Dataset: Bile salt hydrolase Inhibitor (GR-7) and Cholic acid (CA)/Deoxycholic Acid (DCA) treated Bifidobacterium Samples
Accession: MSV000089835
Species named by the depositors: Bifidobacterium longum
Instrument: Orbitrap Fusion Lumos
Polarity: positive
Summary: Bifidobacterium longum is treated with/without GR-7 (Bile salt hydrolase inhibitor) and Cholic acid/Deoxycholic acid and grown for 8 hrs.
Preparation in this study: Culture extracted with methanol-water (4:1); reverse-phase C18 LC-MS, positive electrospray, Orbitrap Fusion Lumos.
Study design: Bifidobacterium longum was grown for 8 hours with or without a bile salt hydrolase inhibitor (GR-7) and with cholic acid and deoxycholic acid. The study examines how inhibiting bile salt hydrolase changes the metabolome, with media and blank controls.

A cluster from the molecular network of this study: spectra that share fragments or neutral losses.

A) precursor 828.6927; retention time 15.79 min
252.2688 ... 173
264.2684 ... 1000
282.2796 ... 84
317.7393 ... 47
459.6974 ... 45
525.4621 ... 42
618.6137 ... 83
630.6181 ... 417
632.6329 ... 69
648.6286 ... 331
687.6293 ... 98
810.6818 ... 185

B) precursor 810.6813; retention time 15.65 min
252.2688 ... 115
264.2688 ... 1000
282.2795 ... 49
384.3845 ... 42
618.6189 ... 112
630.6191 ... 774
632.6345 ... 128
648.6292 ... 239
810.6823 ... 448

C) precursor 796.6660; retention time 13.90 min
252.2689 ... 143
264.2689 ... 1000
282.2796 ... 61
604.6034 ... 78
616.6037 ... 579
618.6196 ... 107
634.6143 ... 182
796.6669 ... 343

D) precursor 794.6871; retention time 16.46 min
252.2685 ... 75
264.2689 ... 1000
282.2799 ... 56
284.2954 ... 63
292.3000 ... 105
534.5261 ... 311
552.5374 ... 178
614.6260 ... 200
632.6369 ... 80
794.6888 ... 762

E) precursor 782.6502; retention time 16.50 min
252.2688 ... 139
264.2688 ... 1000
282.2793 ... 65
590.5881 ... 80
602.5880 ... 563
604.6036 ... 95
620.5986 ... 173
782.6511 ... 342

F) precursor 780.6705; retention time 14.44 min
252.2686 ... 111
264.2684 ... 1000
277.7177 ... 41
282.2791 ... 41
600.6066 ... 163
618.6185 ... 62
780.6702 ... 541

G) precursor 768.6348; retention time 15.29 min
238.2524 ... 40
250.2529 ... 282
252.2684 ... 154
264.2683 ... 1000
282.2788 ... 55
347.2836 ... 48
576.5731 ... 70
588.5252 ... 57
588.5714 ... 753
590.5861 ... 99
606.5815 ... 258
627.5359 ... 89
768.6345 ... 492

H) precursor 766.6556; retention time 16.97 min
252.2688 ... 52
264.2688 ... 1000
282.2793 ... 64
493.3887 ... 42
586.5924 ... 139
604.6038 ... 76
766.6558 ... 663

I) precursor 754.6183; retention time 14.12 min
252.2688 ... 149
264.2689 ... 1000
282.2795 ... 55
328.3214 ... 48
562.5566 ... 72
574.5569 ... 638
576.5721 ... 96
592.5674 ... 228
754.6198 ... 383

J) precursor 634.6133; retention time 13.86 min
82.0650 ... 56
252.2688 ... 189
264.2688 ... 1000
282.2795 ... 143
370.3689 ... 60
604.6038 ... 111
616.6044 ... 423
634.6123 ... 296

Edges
C = E +CH2 (14.0158)
E = I +C2H4 (28.0319)
B = E +C2H4 (28.0311)
E = G +CH2 (14.0154)
E = H +O (15.9946)
E = F +O -CH2 (1.9797)
C = J +C6H10O5 (162.0527)
C = D +O -CH2 (1.9789)
A = B +H2O (18.0114)

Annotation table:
E: Lipid: HexCer 18:1;O2/22:1 (C46H87NO8, [M+H]+).
C: Head-group and chain ions give hexosylceramide: HexCer 18:1;O2/23:1, C47H89NO8, [M+H]+. Double-bond positions are not determined.
I: Level 3: HexCer 18:1;O2/20:1 | C44H83NO8 | [M+H]+.
B: [M+H]+ of HexCer 18:1;O2/24:1, C48H91NO8 (rule-based lipid annotation).
G: Level 3: HexCer 18:1;O2/21:1 | C45H85NO8 | [M+H]+.
H: Likely formula C46H89NO8 ([M+H-H2O]+, ion C46H88NO7+).
F: Likely formula C47H91NO8 ([M+H-H2O]+, ion C47H90NO7+).
J: Lipid: Cer 18:1;O2/23:1 (C41H79NO3, [M+H]+). Double-bond positions are not determined. Co-elutes with C, which gives this ion as a fragment: possibly formed in the source.
D: Likely formula C48H93NO8 ([M+H-H2O]+, ion C48H92NO7+). Class: Sphingolipids.
A: Likely formula C48H93NO9 ([M+H]+, ion C48H94NO9+). Class: Sphingolipids.
